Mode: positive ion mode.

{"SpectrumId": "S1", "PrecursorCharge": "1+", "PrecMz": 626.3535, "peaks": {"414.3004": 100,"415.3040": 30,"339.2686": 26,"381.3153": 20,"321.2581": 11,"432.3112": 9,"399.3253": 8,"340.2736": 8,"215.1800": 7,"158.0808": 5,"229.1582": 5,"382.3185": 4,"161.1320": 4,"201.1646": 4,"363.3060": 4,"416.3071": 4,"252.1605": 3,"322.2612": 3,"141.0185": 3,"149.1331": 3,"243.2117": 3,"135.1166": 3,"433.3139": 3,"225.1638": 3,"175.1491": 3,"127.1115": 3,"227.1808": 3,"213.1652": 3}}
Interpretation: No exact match. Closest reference: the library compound, CC(CCC(=O)O)C1CCC2C3CCC4CC(OC5OC(C(=O)O)C(O)C(O)C5O)CCC4(C)C3CC(O)C12C ([M+H]+ 569.3320), shifted by +57.0215 (+C2H3NO). That gives C32H51NO11 ([M+H]+). The link is tentative. It comes off at 4.8 min.
Fragment ions: 414.3004 C26H40NO3+; 339.2686 C24H35O+; 321.2581 C24H33+; 229.1582 C16H21O+; 215.1800 C16H23+; 161.1320 C12H17+; 149.1331 C11H17+; 141.0185 C6H5O4+; 135.1166 C10H15+

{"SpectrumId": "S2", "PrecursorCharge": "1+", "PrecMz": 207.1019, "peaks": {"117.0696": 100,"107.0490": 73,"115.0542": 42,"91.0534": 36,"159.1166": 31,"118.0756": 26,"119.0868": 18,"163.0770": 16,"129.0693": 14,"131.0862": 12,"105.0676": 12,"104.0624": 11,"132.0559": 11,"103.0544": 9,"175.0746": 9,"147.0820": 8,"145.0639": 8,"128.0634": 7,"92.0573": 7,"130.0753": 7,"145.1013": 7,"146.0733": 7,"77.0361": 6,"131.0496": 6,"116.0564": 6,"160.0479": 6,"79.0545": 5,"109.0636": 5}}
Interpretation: The ion is C12H15O3+. Estimated probability 1.00. It comes off at 4.4 min.
Fragment ions: 175.0746 C11H11O2+ (CH4O lost); 145.1013 C11H13+ (CH2O3 lost); 145.0639 C10H9O+ (C2H6O2 lost); 132.0559 C9H8O+•; 131.0862 C10H11+ (C2H4O3 lost); 131.0496 C9H7O+ (C3H8O2 lost); 129.0693 C10H9+ (C2H6O3 lost); 117.0696 C9H9+ (C3H6O3 lost); 115.0542 C9H7+ (C3H8O3 lost); 107.0490 C7H7O+; 104.0624 C8H8+•; 103.0544 C8H7+; 91.0534 C7H7+; 79.0545 C6H7+

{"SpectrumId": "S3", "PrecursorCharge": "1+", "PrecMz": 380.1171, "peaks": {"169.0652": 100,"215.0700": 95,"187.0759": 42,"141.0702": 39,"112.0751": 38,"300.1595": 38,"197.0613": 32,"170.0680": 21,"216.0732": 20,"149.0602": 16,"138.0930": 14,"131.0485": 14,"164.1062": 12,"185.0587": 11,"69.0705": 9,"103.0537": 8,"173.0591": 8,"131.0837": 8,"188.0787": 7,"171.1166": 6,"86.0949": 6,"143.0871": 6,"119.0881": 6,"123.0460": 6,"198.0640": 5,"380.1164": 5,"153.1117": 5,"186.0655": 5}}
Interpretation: C18H22NO6S+; most likely C18H21NO6S as [M+H]+. No structure assigned. Estimated probability 0.92. It comes off at 4.7 min.
Fragment ions: 380.1164 precursor; 300.1595 C18H22NO3+ (SO3 lost); 215.0700 C13H11O3+; 187.0759 C12H11O2+; 185.0587 C12H9O2+; 173.0591 C11H9O2+; 171.1166 C13H15+; 169.0652 C12H9O+; 164.1062 C10H14NO+; 149.0602 C9H9O2+; 141.0702 C11H9+; 131.0485 C9H7O+; 119.0881 C6H15S+; 112.0751 C6H10NO+; 103.0537 C8H7+; 69.0705 C5H9+

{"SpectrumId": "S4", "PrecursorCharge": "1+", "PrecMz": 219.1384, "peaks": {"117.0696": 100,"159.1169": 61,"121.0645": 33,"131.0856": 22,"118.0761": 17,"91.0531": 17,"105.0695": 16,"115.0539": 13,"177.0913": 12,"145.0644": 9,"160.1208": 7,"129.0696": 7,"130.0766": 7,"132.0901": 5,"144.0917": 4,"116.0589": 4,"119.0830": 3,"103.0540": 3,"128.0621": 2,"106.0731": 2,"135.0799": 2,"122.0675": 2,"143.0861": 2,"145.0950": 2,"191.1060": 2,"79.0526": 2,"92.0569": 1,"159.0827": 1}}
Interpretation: The ion is C14H19O2+. Estimated probability 1.00. It comes off at 4.8 min.
Possible structures for C14H18O2 [M+H]+ (probability): methyl (2R)-2-[4-(2-methylprop-1-enyl)phenyl]propanoate, COC(=O)C(C)c1ccc(C=C(C)C)cc1: 0.17; other: 0.83
Fragment ions: 177.0913 C11H13O2+ (C3H6 lost); 159.1169 C12H15+ (C2H4O2 lost); 145.0644 C10H9O+ (C4H10O lost); 131.0856 C10H11+ (C4H8O2 lost); 129.0696 C10H9+ (C4H10O2 lost); 121.0645 C8H9O+ (C6H10O lost); 117.0696 C9H9+; 115.0539 C9H7+; 105.0695 C8H9+; 91.0531 C7H7+

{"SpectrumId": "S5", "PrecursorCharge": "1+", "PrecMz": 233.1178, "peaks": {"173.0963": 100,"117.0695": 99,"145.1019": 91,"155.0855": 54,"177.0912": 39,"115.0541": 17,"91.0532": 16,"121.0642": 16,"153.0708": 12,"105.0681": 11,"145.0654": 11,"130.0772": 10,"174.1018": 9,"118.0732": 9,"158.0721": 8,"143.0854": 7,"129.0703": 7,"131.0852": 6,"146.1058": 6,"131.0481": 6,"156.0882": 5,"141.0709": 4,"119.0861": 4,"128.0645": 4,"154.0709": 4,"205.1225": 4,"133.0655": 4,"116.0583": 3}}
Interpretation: The ion is C14H17O3+. Estimated probability 1.00. It comes off at 4.9 min.
Fragment ions: 177.0912 C11H13O2+ (C3H4O lost); 173.0963 C12H13O+ (C2H4O2 lost); 155.0855 C12H11+ (C2H6O3 lost); 145.1019 C11H13+ (C3H4O3 lost); 145.0654 C10H9O+ (C4H8O2 lost); 143.0854 C11H11+ (C3H6O3 lost); 131.0852 C10H11+; 131.0481 C9H7O+; 129.0703 C10H9+; 121.0642 C8H9O+; 119.0861 C9H11+; 117.0695 C9H9+; 115.0541 C9H7+; 91.0532 C7H7+

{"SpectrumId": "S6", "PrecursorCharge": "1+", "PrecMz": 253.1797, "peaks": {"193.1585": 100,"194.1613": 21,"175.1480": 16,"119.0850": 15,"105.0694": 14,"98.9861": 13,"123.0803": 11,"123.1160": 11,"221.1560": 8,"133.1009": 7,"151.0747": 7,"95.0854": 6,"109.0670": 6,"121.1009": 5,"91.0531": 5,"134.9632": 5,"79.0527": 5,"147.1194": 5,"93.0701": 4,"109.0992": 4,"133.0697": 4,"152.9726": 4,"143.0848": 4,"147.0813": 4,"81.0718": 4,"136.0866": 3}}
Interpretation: C15H25O3+; most likely C15H24O3 as [M+H]+. No structure assigned. Estimated probability 0.95. It comes off at 5.9 min.
Fragment ions: 193.1585 C13H21O+ (C2H4O2 lost); 175.1480 C13H19+ (C2H6O3 lost); 151.0747 C9H11O2+; 133.1009 C10H13+; 123.1160 C9H15+; 123.0803 C8H11O+; 121.1009 C9H13+; 119.0850 C9H11+; 105.0694 C8H9+; 95.0854 C7H11+; 93.0701 C7H9+; 91.0531 C7H7+

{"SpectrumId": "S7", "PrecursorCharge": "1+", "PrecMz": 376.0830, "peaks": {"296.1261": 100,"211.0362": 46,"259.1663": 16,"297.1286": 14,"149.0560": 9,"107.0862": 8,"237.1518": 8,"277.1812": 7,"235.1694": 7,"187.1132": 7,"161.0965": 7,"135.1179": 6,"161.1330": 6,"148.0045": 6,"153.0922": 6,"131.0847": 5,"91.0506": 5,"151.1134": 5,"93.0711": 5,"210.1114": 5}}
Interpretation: C16H19NNaO6S+; most likely C16H19NO6S as [M+Na]+. No structure assigned. This ion alone may not settle the call. Estimated probability 0.93. It comes off at 4.2 min.
Fragment ions: 296.1261 C16H19NNaO3+ (SO3 lost); 211.0362 C11H8NaO3+; 210.1114 C11H16NO3+; 161.1330 C12H17+; 161.0965 C11H13O+; 148.0045 C2H7NNaO3S+; 131.0847 C10H11+; 107.0862 C8H11+

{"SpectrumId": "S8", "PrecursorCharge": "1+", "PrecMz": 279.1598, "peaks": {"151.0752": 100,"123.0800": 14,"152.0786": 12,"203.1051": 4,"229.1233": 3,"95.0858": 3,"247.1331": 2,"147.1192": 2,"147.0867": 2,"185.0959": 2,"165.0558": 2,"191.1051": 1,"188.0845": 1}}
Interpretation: The ion is C16H23O4+. Class: Benzopyrans. Estimated probability 1.00. It comes off at 5.5 min.
Fragment ions: 151.0752 C9H11O2+; 123.0800 C8H11O+

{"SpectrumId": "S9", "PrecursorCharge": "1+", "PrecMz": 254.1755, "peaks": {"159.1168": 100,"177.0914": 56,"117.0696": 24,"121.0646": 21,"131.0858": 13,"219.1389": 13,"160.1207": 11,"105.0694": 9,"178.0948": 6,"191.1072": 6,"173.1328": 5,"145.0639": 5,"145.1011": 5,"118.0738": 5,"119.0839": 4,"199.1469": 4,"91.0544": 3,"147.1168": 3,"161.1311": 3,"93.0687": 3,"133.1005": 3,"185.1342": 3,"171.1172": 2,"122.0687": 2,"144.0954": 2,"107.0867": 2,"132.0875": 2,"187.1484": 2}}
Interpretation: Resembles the [M+NH4]+ spectrum of 2-Hydroxyibuprofen (CC(C(=O)O)c1ccc(CC(C)(C)O)cc1, m/z 240.1594); the precursor differs by +CH2. That gives C14H20O3 ([M+NH4]+). Treat the relationship as a lead only. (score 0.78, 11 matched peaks). It comes off at 4.8 min.
Fragment ions: 177.0914 C11H13O2+ (C3H11NO lost); 173.1328 C13H17+ (CH7NO3 lost); 159.1168 C12H15+ (C2H9NO3 lost); 145.1011 C11H13+; 133.1005 C10H13+; 131.0858 C10H11+; 121.0646 C8H9O+; 117.0696 C9H9+; 105.0694 C8H9+; 91.0544 C7H7+

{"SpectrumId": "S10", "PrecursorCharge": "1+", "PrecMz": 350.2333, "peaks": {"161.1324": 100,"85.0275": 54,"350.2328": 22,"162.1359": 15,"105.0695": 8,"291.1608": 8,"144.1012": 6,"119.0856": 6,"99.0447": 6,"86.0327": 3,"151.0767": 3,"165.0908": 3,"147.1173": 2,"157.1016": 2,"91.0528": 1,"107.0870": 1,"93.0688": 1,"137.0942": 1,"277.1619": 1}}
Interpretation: The ion is C20H32NO4+. Class: Fatty Acyls. Estimated probability 1.00. It comes off at 4.7 min.
Fragment ions: 350.2328 precursor; 161.1324 C12H17+; 144.1012 C7H14NO2+; 119.0856 C9H11+; 105.0695 C8H9+; 99.0447 C5H7O2+; 85.0275 C4H5O2+

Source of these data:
Species: Homo sapiens
Mass spectrometer: maXis
Preparation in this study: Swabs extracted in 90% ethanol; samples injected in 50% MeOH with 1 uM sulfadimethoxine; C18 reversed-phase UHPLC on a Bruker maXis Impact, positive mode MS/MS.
Clinical group: pregnant
Method: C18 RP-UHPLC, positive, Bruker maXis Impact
Material: urine
Treatment: before probiotic supplement
Study: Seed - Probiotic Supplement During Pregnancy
